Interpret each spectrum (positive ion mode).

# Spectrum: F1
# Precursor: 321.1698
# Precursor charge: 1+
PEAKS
119.086  351 C9H11+ / 133.102  298 C10H13+ (loss of C8H12O5) / 145.101  322 C11H13+ (loss of C7H12O5) / 159.117  316 C12H15+ (loss of C6H10O5) / 173.133  332 C13H17+ (loss of C5H8O5) / 215.108  300 C14H15O2+ (loss of C4H10O3) / 215.143  354 C15H19O+ (loss of C3H6O4) / 229.122  324 C15H17O2+ (loss of C3H8O3)
229.158  429 C16H21O+ (loss of C2H4O4) / 257.154  892 C17H21O2+ (loss of CH2O2 + H2O) / 275.164  859 C17H23O3+ (loss of CH2O2) / 285.149  392 C18H21O3+ (loss of 2 H2O) / 303.159  749 C18H23O4+ (loss of H2O) / 321.170  999 precursor
//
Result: The ion is C18H25O5+. (p = 1.00). Observed at 7.4 min.

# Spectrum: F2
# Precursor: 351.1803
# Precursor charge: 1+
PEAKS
157.101  348 C12H13+ (loss of C7H14O6) / 171.117  311 C13H15+ (loss of C6H12O6) / 231.138  337 C15H19O2+ (loss of C4H8O4) / 241.159  417 C17H21O+ (loss of C2H6O5) / 245.154  371 C16H21O2+ (loss of C3H6O4) / 259.170  524 C17H23O2+ (loss of C2H4O4) / 269.154  488 C18H21O2+ (loss of CH6O4) / 287.164  999 C18H23O3+ (loss of CH2O2 + H2O)
305.139  339 C17H21O5+ (loss of C2H6O) / 305.175  655 C18H25O4+ (loss of CH2O2) / 315.159  541 C19H23O4+ (loss of 2 H2O) / 333.133  348 / 333.170  653 C19H25O5+ (loss of H2O) / 351.181  508 precursor
//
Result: The ion is C19H27O6+. (p = 1.00). Observed at 6.9 min.

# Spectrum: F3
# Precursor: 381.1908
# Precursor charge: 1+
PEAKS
107.086  327 C8H11+ / 119.085  401 C9H11+ / 257.154  475 C17H21O2+ (loss of C3H8O5) / 271.169  601 C18H23O2+ (loss of C2H6O5) / 275.164  331 C17H23O3+ (loss of C3H6O4) / 289.180  441 C18H25O3+ (loss of C2H4O4) / 299.164  721 C19H23O3+ (loss of CH6O4) / 303.160  357 C18H23O4+ (loss of C2H6O3)
317.175  873 C19H25O4+ (loss of CH2O2 + H2O) / 321.170  330 C18H25O5+ (loss of C2H4O2) / 335.185  703 C19H27O5+ (loss of CH2O2) / 345.170  713 C20H25O5+ (loss of 2 H2O) / 363.181  999 C20H27O6+ (loss of H2O) / 381.193  574 precursor
//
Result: Likely formula C20H28O7 ([M+H]+, ion C20H29O7+). (p = 0.90). Observed at 7.5 min.

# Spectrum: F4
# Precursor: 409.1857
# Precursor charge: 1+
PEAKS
267.139  330 C18H19O2+ (loss of C3H10O6) / 281.154  326 C19H21O2+ (loss of C2H8O6) / 285.149  505 C18H21O3+ (loss of C3H8O5) / 299.165  606 C19H23O3+ (loss of C2H6O5) / 313.144  435 C19H21O4+ (loss of C2H8O4) / 317.175  423 C19H25O4+ (loss of C2H4O4) / 327.159  797 C20H23O4+ (loss of CH6O4) / 327.196  361
331.154  401 C19H23O5+ (loss of C2H6O3) / 345.170  999 C20H25O5+ (loss of CH2O2 + H2O) / 363.182  416 C20H27O6+ (loss of CH2O2) / 373.165  846 C21H25O6+ (loss of 2 H2O) / 391.173  790 / 409.186  994 precursor
//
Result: The ion is C21H29O8+. Class: Prenol lipids. (p = 1.00). Observed at 6.9 min.

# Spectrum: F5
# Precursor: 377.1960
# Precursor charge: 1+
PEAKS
225.128  533 C16H17O+ (loss of C5H12O5) / 267.139  454 C18H19O2+ (loss of C3H10O4) / 271.169  472 C18H23O2+ (loss of C3H6O4) / 285.149  599 C18H21O3+ (loss of C3H8O3) / 285.185  589 C19H25O2+ (loss of C2H4O4) / 295.169  516 C20H23O2+ (loss of CH6O4) / 313.144  913 C19H21O4+ (loss of C2H8O2) / 313.180  985 C20H25O3+ (loss of CH2O2 + H2O)
331.154  937 C19H23O5+ (loss of C2H6O) / 331.191  720 C20H27O4+ (loss of CH2O2) / 341.175  602 C21H25O4+ (loss of 2 H2O) / 359.148  930 / 359.186  999 C21H27O5+ (loss of H2O) / 377.197  965 precursor
//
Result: The ion is C21H29O6+. (p = 1.00). Observed at 7.1 min.

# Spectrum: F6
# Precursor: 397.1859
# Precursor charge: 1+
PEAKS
107.086  420 C8H11+ / 255.138  490 C17H19O2+ (loss of C3H10O6) / 269.154  433 C18H21O2+ (loss of C2H8O6) / 273.149  528 C17H21O3+ (loss of C3H8O5) / 287.165  746 C18H23O3+ (loss of C2H6O5) / 301.143  598 C18H21O4+ (loss of C2H8O4) / 315.159  879 C19H23O4+ (loss of CH6O4) / 319.154  601 C18H23O5+ (loss of C2H6O3)
333.170  999 C19H25O5+ (loss of CH2O2 + H2O) / 343.154  451 C20H23O5+ (loss of 3 H2O) / 351.187  397 / 361.164  881 C20H25O6+ (loss of 2 H2O) / 362.167  598 / 379.176  997 C20H27O7+ (loss of H2O)
//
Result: The ion is C20H29O8+. (p = 1.00). Observed at 6.9 min.

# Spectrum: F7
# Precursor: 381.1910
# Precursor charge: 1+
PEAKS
171.117  426 C13H15+ / 185.132  411 C14H17+ (loss of C6H12O7) / 243.138  384 C16H19O2+ (loss of C4H10O5) / 257.154  502 C17H21O2+ (loss of C3H8O5) / 271.169  556 C18H23O2+ (loss of C2H6O5) / 273.149  382 C17H21O3+ (loss of C3H8O4) / 299.164  913 C19H23O3+ (loss of CH6O4) / 303.158  599 C18H23O4+ (loss of C2H6O3)
317.175  967 C19H25O4+ (loss of CH2O2 + H2O) / 327.159  442 C20H23O4+ (loss of 3 H2O) / 335.186  483 C19H27O5+ (loss of CH2O2) / 345.170  985 C20H25O5+ (loss of 2 H2O) / 363.181  999 C20H27O6+ (loss of H2O) / 381.191  603 precursor
//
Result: Likely formula C20H28O7 ([M+H]+, ion C20H29O7+). (p = 0.91). Observed at 6.8 min.

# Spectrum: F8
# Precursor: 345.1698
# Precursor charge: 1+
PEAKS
157.101  77 C12H13+ (loss of C8H12O5) / 171.117  55 C13H15+ (loss of C7H10O5) / 181.101  41 C14H13+ (loss of C6H12O5) / 201.091  123 C13H13O2+ (loss of C7H12O3) / 211.076  63 C14H11O2+ (loss of C6H14O3) / 243.102  89 C15H15O3+ (loss of C5H10O2) / 253.160  47 / 271.097  194 C16H15O4+ (loss of C4H10O)
271.168  42 / 281.153  72 C19H21O2+ (loss of CH2O2 + H2O) / 299.129  39 C18H19O4+ (loss of C2H6O) / 299.164  137 C19H23O3+ (loss of CH2O2) / 327.159  93 C20H23O4+ (loss of H2O) / 345.170  999 precursor
//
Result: The ion is C20H25O5+. (p = 1.00). Observed at 7.0 min.

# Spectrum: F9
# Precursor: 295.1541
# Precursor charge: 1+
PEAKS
121.101  433 C9H13+ (loss of C7H10O5) / 123.117  390 C9H15+ (loss of C7H8O5) / 161.132  438 C12H17+ (loss of C4H6O5) / 189.128  759 C13H17O+ (loss of C3H6O4) / 207.138  383 C13H19O2+ (loss of C3H4O3) / 217.122  696 C14H17O2+ (loss of C2H6O3) / 221.154  776 C14H21O2+ (loss of C2H2O3) / 231.138  738 C15H19O2+ (loss of CH2O2 + H2O)
235.133  606 C14H19O3+ (loss of C2H4O2) / 249.148  999 C15H21O3+ (loss of CH2O2) / 259.133  455 C16H19O3+ (loss of 2 H2O) / 267.160  500 C15H23O4+ (loss of CO) / 277.145  682 C16H21O4+ (loss of H2O) / 295.154  988 precursor
//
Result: Likely formula C16H22O5 ([M+H]+, ion C16H23O5+). (p = 0.95). Observed at 7.6 min.

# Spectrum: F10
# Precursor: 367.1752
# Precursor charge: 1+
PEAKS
121.101  325 C9H13+ / 159.117  323 C12H15+ / 243.138  399 C16H19O2+ (loss of C3H8O5) / 257.154  569 C17H21O2+ (loss of C2H6O5) / 275.164  460 C17H23O3+ (loss of C2H4O4) / 285.149  716 C18H21O3+ (loss of CH6O4) / 289.144  405 C17H21O4+ (loss of C2H6O3) / 303.159  999 C18H23O4+ (loss of CH2O2 + H2O)
307.155  331 C17H23O5+ (loss of C2H4O2) / 321.170  537 C18H25O5+ (loss of CH2O2) / 331.154  819 C19H23O5+ (loss of 2 H2O) / 331.191  352 / 349.165  870 C19H25O6+ (loss of H2O) / 367.176  659 precursor
//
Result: The ion is C19H27O7+. (p = 1.00). Observed at 6.8 min.

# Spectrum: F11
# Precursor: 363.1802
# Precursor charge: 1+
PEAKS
211.148  231 C16H19+ (loss of C4H8O6) / 253.159  207 C18H21O+ (loss of C2H6O5) / 257.154  284 C17H21O2+ (loss of C3H6O4) / 271.133  206 C17H19O3+ (loss of C3H8O3) / 271.170  420 C18H23O2+ (loss of C2H4O4) / 281.154  242 C19H21O2+ (loss of CH6O4) / 285.149  258 C18H21O3+ (loss of C2H6O3) / 299.128  218 C18H19O4+ (loss of C2H8O2)
299.165  601 C19H23O3+ (loss of CH2O2 + H2O) / 303.159  291 C18H23O4+ (loss of C2H4O2) / 317.175  546 C19H25O4+ (loss of CH2O2) / 327.159  330 C20H23O4+ (loss of 2 H2O) / 345.170  650 C20H25O5+ (loss of H2O) / 363.180  999 precursor
//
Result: The ion is C20H27O6+. (p = 1.00). Observed at 6.8 min.

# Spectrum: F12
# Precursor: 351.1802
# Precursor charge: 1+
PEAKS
119.086  273 C9H11+ / 159.117  279 C12H15+ (loss of C7H12O6) / 185.133  289 C14H17+ (loss of C5H10O6) / 241.159  393 C17H21O+ (loss of C2H6O5) / 245.154  354 C16H21O2+ (loss of C3H6O4) / 259.170  708 C17H23O2+ (loss of C2H4O4) / 269.154  492 C18H21O2+ (loss of CH6O4) / 273.149  326 C17H21O3+ (loss of C2H6O3)
287.164  999 C18H23O3+ (loss of CH2O2 + H2O) / 291.159  260 C17H23O4+ (loss of C2H4O2) / 305.175  539 C18H25O4+ (loss of CH2O2) / 315.159  660 C19H23O4+ (loss of 2 H2O) / 333.169  819 C19H25O5+ (loss of H2O) / 351.180  681 precursor
//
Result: Likely formula C19H26O6 ([M+H]+, ion C19H27O6+). (p = 0.91). Observed at 7.5 min.

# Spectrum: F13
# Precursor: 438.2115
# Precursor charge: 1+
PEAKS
255.138  98 C17H19O2+ (loss of C5H13NO6) / 297.149  76 C19H21O3+ (loss of C3H11NO5) / 311.165  117 C20H23O3+ (loss of C2H9NO5) / 315.160  115 C19H23O4+ (loss of C3H9NO4) / 329.175  98 C20H25O4+ (loss of C2H7NO4) / 333.170  419 C19H25O5+ (loss of C3H7NO3) / 339.159  112 C21H23O4+ (loss of CH9NO4) / 343.155  68 C20H23O5+ (loss of C2H9NO3)
357.170  204 C21H25O5+ (loss of CH7NO3) / 361.165  103 C20H25O6+ (loss of C2H7NO2) / 375.180  999 C21H27O6+ (loss of CH5NO2) / 385.162  197 / 403.174  304 C22H27O7+ (loss of H2O + NH3) / 421.186  179 C22H29O8+ (loss of NH3)
//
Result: Likely formula C22H28O8 ([M+NH4]+, ion C22H32NO8+). (p = 0.94). Observed at 7.0 min.

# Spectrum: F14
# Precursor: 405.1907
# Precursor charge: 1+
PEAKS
107.086  151 C8H11+ / 147.081  190 C10H11O+ / 281.153  164 C19H21O2+ (loss of C3H8O5) / 295.170  227 C20H23O2+ (loss of C2H6O5) / 299.165  184 C19H23O3+ (loss of C3H6O4) / 313.143  140 C19H21O4+ (loss of C3H8O3) / 313.180  269 C20H25O3+ (loss of C2H4O4) / 323.165  282 C21H23O3+ (loss of CH6O4)
327.160  147 C20H23O4+ (loss of C2H6O3) / 341.175  460 C21H25O4+ (loss of CH2O2 + H2O) / 359.187  340 C21H27O5+ (loss of CH2O2) / 369.170  322 C22H25O5+ (loss of 2 H2O) / 387.181  439 C22H27O6+ (loss of H2O) / 405.190  999 precursor
//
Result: The ion is C22H29O7+. (p = 1.00). Observed at 7.0 min.

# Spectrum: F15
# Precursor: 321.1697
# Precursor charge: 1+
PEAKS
133.101  182 C10H13+ (loss of C8H12O5) / 159.117  165 C12H15+ (loss of C6H10O5) / 197.133  154 C15H17+ (loss of C3H8O5) / 201.091  180 C13H13O2+ (loss of C5H12O3) / 211.148  156 C16H19+ (loss of C2H6O5) / 215.143  263 C15H19O+ (loss of C3H6O4) / 229.158  257 C16H21O+ (loss of C2H4O4) / 243.139  273 C16H19O2+ (loss of C2H6O3)
247.169  209 C16H23O2+ (loss of C2H2O3) / 257.154  563 C17H21O2+ (loss of CH2O2 + H2O) / 275.164  551 C17H23O3+ (loss of CH2O2) / 285.148  591 C18H21O3+ (loss of 2 H2O) / 303.159  999 C18H23O4+ (loss of H2O) / 321.169  543 precursor
//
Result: The ion is C18H25O5+. (p = 1.00). Observed at 7.8 min.

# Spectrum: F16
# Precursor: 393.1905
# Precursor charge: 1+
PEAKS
171.117  77 C13H15+ / 269.154  105 C18H21O2+ (loss of C3H8O5) / 283.170  137 C19H23O2+ (loss of C2H6O5) / 287.165  114 C18H23O3+ (loss of C3H6O4) / 301.180  108 C19H25O3+ (loss of C2H4O4) / 311.165  155 C20H23O3+ (loss of CH6O4) / 315.160  111 C19H23O4+ (loss of C2H6O3) / 329.176  246 C20H25O4+ (loss of CH2O2 + H2O)
333.171  78 / 339.160  78 C21H23O4+ (loss of 3 H2O) / 347.184  118 / 357.171  214 C21H25O5+ (loss of 2 H2O) / 375.181  260 C21H27O6+ (loss of H2O) / 393.191  999 precursor
//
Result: Likely formula C21H28O7 ([M+H]+, ion C21H29O7+). Class: Prenol lipids. (p = 0.88). Observed at 7.4 min.

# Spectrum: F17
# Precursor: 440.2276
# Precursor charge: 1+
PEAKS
299.165  239 / 313.180  292 C20H25O3+ (loss of C2H9NO5) / 317.175  195 C19H25O4+ (loss of C3H9NO4) / 327.159  174 C20H23O4+ (loss of C2H11NO4) / 331.191  211 C20H27O4+ (loss of C2H7NO4) / 341.175  376 C21H25O4+ (loss of CH9NO4) / 345.170  274 C20H25O5+ (loss of C2H9NO3) / 359.186  643 C21H27O5+ (loss of CH7NO3)
363.180  183 C20H27O6+ (loss of C2H7NO2) / 369.169  235 C22H25O5+ (loss of H9NO3) / 377.196  478 C21H29O6+ (loss of CH5NO2) / 387.179  592 / 405.191  999 C22H29O7+ (loss of H2O + NH3) / 423.206  258
//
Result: Likely formula C22H30O8 ([M+NH4]+, ion C22H34NO8+). (p = 0.91). Observed at 7.4 min.

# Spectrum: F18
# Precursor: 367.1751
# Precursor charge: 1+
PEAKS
119.085  337 C9H11+ / 121.101  316 C9H13+ / 159.117  284 C12H15+ / 243.139  320 C16H19O2+ (loss of C3H8O5) / 257.155  384 C17H21O2+ (loss of C2H6O5) / 285.149  442 C18H21O3+ (loss of CH6O4) / 289.144  366 C17H21O4+ (loss of C2H6O3) / 303.159  670 C18H23O4+ (loss of CH2O2 + H2O)
303.195  323 / 321.171  364 C18H25O5+ (loss of CH2O2) / 331.154  479 C19H23O5+ (loss of 2 H2O) / 331.191  303 / 349.164  515 C19H25O6+ (loss of H2O) / 367.175  999 precursor
//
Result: Likely formula C19H26O7 ([M+H]+, ion C19H27O7+). (p = 0.92). Observed at 7.4 min.

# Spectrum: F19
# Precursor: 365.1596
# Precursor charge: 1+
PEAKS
255.138  485 C17H19O2+ (loss of C2H6O5) / 259.133  365 C16H19O3+ (loss of C3H6O4) / 273.149  382 C17H21O3+ (loss of C2H4O4) / 283.133  415 C18H19O3+ (loss of CH6O4) / 283.169  398 / 301.144  859 C18H21O4+ (loss of CH2O2 + H2O) / 301.180  543 / 319.154  572 C18H23O5+ (loss of CH2O2)
319.191  523 / 329.138  438 C19H21O5+ (loss of 2 H2O) / 329.176  416 / 347.149  756 C19H23O6+ (loss of H2O) / 347.186  444 / 365.158  999 precursor
//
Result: Likely formula C19H24O7 ([M+H]+, ion C19H25O7+). (p = 0.87). Observed at 6.6 min.

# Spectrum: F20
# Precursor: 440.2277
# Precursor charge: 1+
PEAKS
299.165  374 C19H23O3+ (loss of C3H11NO5) / 313.180  423 C20H25O3+ (loss of C2H9NO5) / 341.175  705 C21H25O4+ (loss of CH9NO4) / 345.170  374 C20H25O5+ (loss of C2H9NO3) / 359.148  379 C20H23O6+ (loss of C2H11NO2) / 359.186  894 C21H27O5+ (loss of CH7NO3) / 369.170  418 C22H25O5+ (loss of H9NO3) / 377.154  359
377.201  427 / 387.182  990 C22H27O6+ (loss of 2 H2O + NH3) / 405.153  549 / 405.191  999 C22H29O7+ (loss of H2O + NH3) / 423.163  379 / 423.204  365
//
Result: Likely formula C22H30O8 ([M+NH4]+, ion C22H34NO8+). (p = 0.95). Observed at 6.6 min.

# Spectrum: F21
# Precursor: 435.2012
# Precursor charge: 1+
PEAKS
107.086  316 C8H11+ / 157.101  301 C12H13+ / 307.170  325 C21H23O2+ (loss of C2H8O6) / 311.165  429 C20H23O3+ (loss of C3H8O5) / 325.180  480 C21H25O3+ (loss of C2H6O5) / 329.175  302 C20H25O4+ (loss of C3H6O4) / 343.191  409 C21H27O4+ (loss of C2H4O4) / 353.175  582 C22H25O4+ (loss of CH6O4)
371.186  854 C22H27O5+ (loss of CH2O2 + H2O) / 381.168  338 / 389.200  414 / 399.181  623 C23H27O6+ (loss of 2 H2O) / 417.192  789 C23H29O7+ (loss of H2O) / 435.204  999 precursor
//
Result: The ion is C23H31O8+. (p = 0.95). Observed at 6.8 min.

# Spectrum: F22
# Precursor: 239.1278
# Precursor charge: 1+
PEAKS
83.049  330 C5H7O+ (loss of C8H12O3) / 105.034  126 C7H5O+ (loss of C6H14O3) / 109.101  184 C8H13+ (loss of C5H6O4) / 123.080  119 C8H11O+ (loss of C5H8O3) / 139.075  90 C8H11O2+ (loss of C5H8O2) / 151.112  146 C10H15O+ (loss of C3H4O3) / 153.091  194 C9H13O2+ (loss of C4H6O2) / 163.075  133 C10H11O2+ (loss of C3H8O2)
179.107  418 C11H15O2+ (loss of C2H4O2) / 181.086  192 C10H13O3+ (loss of C3H6O) / 193.122  193 C12H17O2+ (loss of CH2O2) / 197.117  999 C11H17O3+ (loss of C2H2O) / 221.117  167 C13H17O3+ (loss of H2O) / 239.128  993 precursor
//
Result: Likely formula C13H18O4 ([M+H]+, ion C13H19O4+). (p = 0.97). Observed at 7.6 min.

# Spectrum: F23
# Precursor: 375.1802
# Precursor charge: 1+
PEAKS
157.101  220 C12H13+ / 241.122  179 C16H17O2+ (loss of C5H10O4) / 255.138  172 C17H19O2+ (loss of C4H8O4) / 269.154  329 C18H21O2+ (loss of C3H6O4) / 283.133  184 C18H19O3+ (loss of C3H8O3) / 283.170  325 C19H23O2+ (loss of C2H4O4) / 297.149  196 C19H21O3+ (loss of C2H6O3) / 311.128  179 C19H19O4+ (loss of C2H8O2)
311.164  511 C20H23O3+ (loss of CH2O2 + H2O) / 329.175  494 C20H25O4+ (loss of CH2O2) / 339.159  247 C21H23O4+ (loss of 2 H2O) / 357.133  292 / 357.170  468 C21H25O5+ (loss of H2O) / 375.181  999 precursor
//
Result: The ion is C21H27O6+. (p = 1.00). Observed at 6.8 min.

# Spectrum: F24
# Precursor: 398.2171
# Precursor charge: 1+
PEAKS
257.154  236 C17H21O2+ (loss of C3H11NO5) / 271.169  350 C18H23O2+ (loss of C2H9NO5) / 289.180  207 C18H25O3+ (loss of C2H7NO4) / 299.165  548 C19H23O3+ (loss of CH9NO4) / 303.159  321 C18H23O4+ (loss of C2H9NO3) / 317.174  874 C19H25O4+ (loss of CH7NO3) / 321.170  316 C18H25O5+ (loss of C2H7NO2) / 327.159  317 C20H23O4+ (loss of H9NO3)
335.148  374 C18H23O6+ (loss of C2H9NO) / 335.186  644 C19H27O5+ (loss of CH5NO2) / 345.170  563 C20H25O5+ (loss of 2 H2O + NH3) / 363.142  256 / 363.181  999 C20H27O6+ (loss of H2O + NH3) / 381.192  503 C20H29O7+ (loss of NH3)
//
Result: Likely formula C20H28O7 ([M+NH4]+, ion C20H32NO7+). (p = 0.95). Observed at 7.2 min.

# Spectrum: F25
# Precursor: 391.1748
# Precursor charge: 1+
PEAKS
149.023  999 C8H5O3+ / 167.034  92 C8H7O4+ / 239.144  46 C17H19O+ (loss of C4H8O6) / 267.138  59 C18H19O2+ (loss of C3H8O5) / 281.154  75 C19H21O2+ (loss of C2H6O5) / 299.165  58 C19H23O3+ (loss of C2H4O4) / 309.149  61 C20H21O3+ (loss of CH6O4) / 327.159  134 C20H23O4+ (loss of CH2O2 + H2O)
327.197  60 / 345.170  100 C20H25O5+ (loss of CH2O2) / 355.154  80 C21H23O5+ (loss of 2 H2O) / 355.192  47 / 373.164  117 C21H25O6+ (loss of H2O) / 391.174  383 precursor
//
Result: The ion is C21H27O7+. (p = 0.99). Observed at 6.9 min.

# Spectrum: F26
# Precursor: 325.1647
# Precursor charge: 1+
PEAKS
95.086  88 C7H11+ / 147.117  218 C11H15+ (loss of C6H10O6) / 189.128  102 C13H17O+ (loss of C4H8O5) / 207.138  241 C13H19O2+ (loss of C4H6O4) / 215.143  91 C15H19O+ (loss of C2H6O5) / 233.154  146 C15H21O2+ (loss of C2H4O4) / 243.139  180 C16H19O2+ (loss of CH6O4) / 247.133  116 C15H19O3+ (loss of C2H6O3)
261.149  251 C16H21O3+ (loss of CH2O2 + H2O) / 271.133  115 C17H19O3+ (loss of 3 H2O) / 279.162  80 / 289.144  455 C17H21O4+ (loss of 2 H2O) / 307.154  999 C17H23O5+ (loss of H2O) / 325.167  142 precursor
//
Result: Likely formula C17H24O6 ([M+H]+, ion C17H25O6+). (p = 0.83). Observed at 7.0 min.

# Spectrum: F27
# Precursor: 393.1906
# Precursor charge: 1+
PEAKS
95.085  189 C7H11+ / 157.101  170 C12H13+ / 269.154  267 C18H21O2+ (loss of C3H8O5) / 283.169  279 C19H23O2+ (loss of C2H6O5) / 297.149  172 C19H21O3+ (loss of C2H8O4) / 301.180  231 C19H25O3+ (loss of C2H4O4) / 311.164  310 C20H23O3+ (loss of CH6O4) / 315.159  214 C19H23O4+ (loss of C2H6O3)
329.174  487 C20H25O4+ (loss of CH2O2 + H2O) / 333.169  181 C19H25O5+ (loss of C2H4O2) / 347.185  221 C20H27O5+ (loss of CH2O2) / 357.169  346 C21H25O5+ (loss of 2 H2O) / 375.180  468 C21H27O6+ (loss of H2O) / 393.189  999 precursor
//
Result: Likely formula C21H28O7 ([M+H]+, ion C21H29O7+). (p = 0.84). Observed at 7.8 min.

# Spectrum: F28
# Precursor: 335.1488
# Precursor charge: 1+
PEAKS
171.117  265 C13H15+ (loss of C5H8O6) / 185.133  274 C14H17+ (loss of C4H6O6) / 187.111  262 C13H15O+ (loss of C5H8O5) / 229.123  333 C15H17O2+ (loss of C3H6O4) / 243.138  583 C16H19O2+ (loss of C2H4O4) / 261.149  274 C16H21O3+ (loss of C2H2O3) / 271.133  656 C17H19O3+ (loss of CH2O2 + H2O) / 271.169  487
289.144  607 C17H21O4+ (loss of CH2O2) / 289.180  436 / 299.164  275 / 317.139  659 C18H21O5+ (loss of H2O) / 317.175  418 / 335.148  999 precursor
//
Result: The ion is C18H23O6+. (p = 1.00). Observed at 6.9 min.

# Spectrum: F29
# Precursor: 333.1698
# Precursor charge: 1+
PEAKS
171.117  337 C13H15+ (loss of C6H10O5) / 173.133  872 C13H17+ (loss of C6H8O5) / 185.133  681 C14H17+ (loss of C5H8O5) / 187.148  433 C14H19+ (loss of C5H6O5) / 225.164  509 C17H21+ (loss of C2H4O5) / 227.179  617 C17H23+ (loss of C2H2O5) / 241.159  482 C17H21O+ (loss of C2H4O4) / 243.175  999 C17H23O+ (loss of C2H2O4)
259.170  598 C17H23O2+ (loss of C2H2O3) / 261.185  288 C17H25O2+ (loss of C2O3) / 269.154  433 C18H21O2+ (loss of CH2O2 + H2O) / 287.165  721 C18H23O3+ (loss of CH2O2) / 315.159  573 C19H23O4+ (loss of H2O) / 333.170  662 precursor
//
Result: The ion is C19H25O5+. (p = 1.00). Observed at 7.1 min.

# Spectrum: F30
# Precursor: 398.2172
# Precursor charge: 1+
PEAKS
271.169  393 C18H23O2+ (loss of C2H9NO5) / 299.164  423 C19H23O3+ (loss of CH9NO4) / 303.159  280 C18H23O4+ (loss of C2H9NO3) / 317.138  374 C18H21O5+ (loss of C2H11NO2) / 317.175  763 C19H25O4+ (loss of CH7NO3) / 321.170  283 C18H25O5+ (loss of C2H7NO2) / 335.149  597 C18H23O6+ (loss of C2H9NO) / 335.186  499 C19H27O5+ (loss of CH5NO2)
345.133  281 / 345.170  820 C20H25O5+ (loss of 2 H2O + NH3) / 363.143  585 / 363.181  999 C20H27O6+ (loss of H2O + NH3) / 381.153  388 / 381.192  456 C20H29O7+ (loss of NH3)
//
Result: Likely formula C20H28O7 ([M+NH4]+, ion C20H32NO7+). (p = 0.97). Observed at 6.8 min.

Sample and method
Source given for the study: environmental samples
Instrument: Q Exactive
Preparation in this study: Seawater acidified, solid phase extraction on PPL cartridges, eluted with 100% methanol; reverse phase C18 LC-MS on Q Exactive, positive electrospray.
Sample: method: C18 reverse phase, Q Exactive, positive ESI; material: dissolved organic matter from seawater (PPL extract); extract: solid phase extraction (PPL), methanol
Project: Lab ETNP 2017 and 2018
Keywords: DOM, marine metabolomes
